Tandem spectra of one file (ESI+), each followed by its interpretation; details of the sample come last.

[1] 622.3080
120.081:100[C8H10N+] 86.097:74[C5H12N+] 229.117:28[C8H15N5O3+•] 235.108:26[C12H15N2O3+] 201.123:25[C9H17N2O3+] 263.103:22[C13H15N2O4+] 183.113:16[C9H15N2O2+] 70.065:14[C4H8N+] 247.129:9[C10H19N2O5+] 394.193:8[C14H28N5O8+]
Likely formula C29H43N5O10 ([M+H]+, ion C29H44N5O10+). RT 3.6 min.

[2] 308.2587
308.258:100[C19H34NO2+ precursor] 82.065:29[C5H8N+] 94.065:17[C6H8N+] 69.070:11[C5H9+] 97.101:11[C7H13+] 81.070:10[C6H9+] 60.045:10[C2H6NO+] 107.085:9[C8H11+] 109.065:9[C7H9O+] 112.076:9[C6H10NO+]
Ion formula C19H34NO2+; adduct and structure open. RT 3.8 min.

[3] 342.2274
202.107:100[C9H16NO4+] 342.227:89[C18H32NO5+ precursor] 324.217:26[C18H30NO4+ (loss of H2O)] 132.065:15[C5H10NO3+] 266.175:12[C15H24NO3+ (loss of C3H8O2)] 86.097:11[C5H12N+] 292.190:7[C17H26NO3+ (loss of CH6O2)] 324.251:6 184.096:6 56.050:6[C3H6N+]
Ion formula C18H32NO5+; adduct and structure open. RT 3.8 min.

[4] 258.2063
258.206:100[C14H28NO3+ precursor] 210.185:15[C13H24NO+ (loss of CH4O2)] 184.170:14[C11H22NO+ (loss of C3H6O2)] 180.175:12[C12H22N+ (loss of C2H6O3)] 192.175:8[C13H22N+ (loss of CH6O3)] 240.196:7[C14H26NO2+ (loss of H2O)] 212.201:4[C13H26NO+ (loss of CH2O2)] 172.170:4[C10H22NO+ (loss of C4H6O2)] 222.185:4[C14H24NO+ (loss of 2 H2O)] 156.175:4[C10H22N+]
Ion formula C14H28NO3+; adduct and structure open. RT 3.9 min.

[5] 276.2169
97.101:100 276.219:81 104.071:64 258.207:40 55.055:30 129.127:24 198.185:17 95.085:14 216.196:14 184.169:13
Unassigned. RT 3.9 min.

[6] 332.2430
332.244:100[C17H34NO5+ precursor] 104.071:70[C4H10NO2+] 210.185:26[C13H24NO+] 56.050:11[C3H6N+] 228.195:10[C13H26NO2+] 314.235:7 86.097:5[C5H12N+] 132.066:5[C5H10NO3+] 136.062:4 81.070:4[C6H9+]
Tentative composition C17H34NO5+. RT 3.9 min.

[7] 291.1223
235.060:100[C12H11O5+ (loss of C4H8)] 291.122:74[C16H19O5+ precursor] 273.112:57[C16H17O4+ (loss of H2O)] 273.185:35 189.054:23[C11H9O3+] 119.086:23[C9H11+] 81.070:22[C6H9+] 175.112:20[C12H15O+] 93.070:19[C7H9+] 105.070:19[C8H9+]
Ion formula C16H19O5+; adduct and structure open. Another ion of the same compound would help confirm this. RT 4.0 min.

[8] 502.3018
193.159:100[C13H21O+] 80.050:97[C5H6N+] 304.227:95[C19H30NO2+] 191.143:72[C13H19O+] 322.238:63[C19H32NO3+] 112.076:63[C6H10NO+] 98.060:60[C5H8NO+] 82.065:54[C5H8N+] 94.065:54[C6H8N+] 286.216:44
Likely formula C25H43NO9 ([M+H]+, ion C25H44NO9+). RT 4.1 min.

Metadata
Source given for the study: environmental samples
Mass spectrometer: Q Exactive
Study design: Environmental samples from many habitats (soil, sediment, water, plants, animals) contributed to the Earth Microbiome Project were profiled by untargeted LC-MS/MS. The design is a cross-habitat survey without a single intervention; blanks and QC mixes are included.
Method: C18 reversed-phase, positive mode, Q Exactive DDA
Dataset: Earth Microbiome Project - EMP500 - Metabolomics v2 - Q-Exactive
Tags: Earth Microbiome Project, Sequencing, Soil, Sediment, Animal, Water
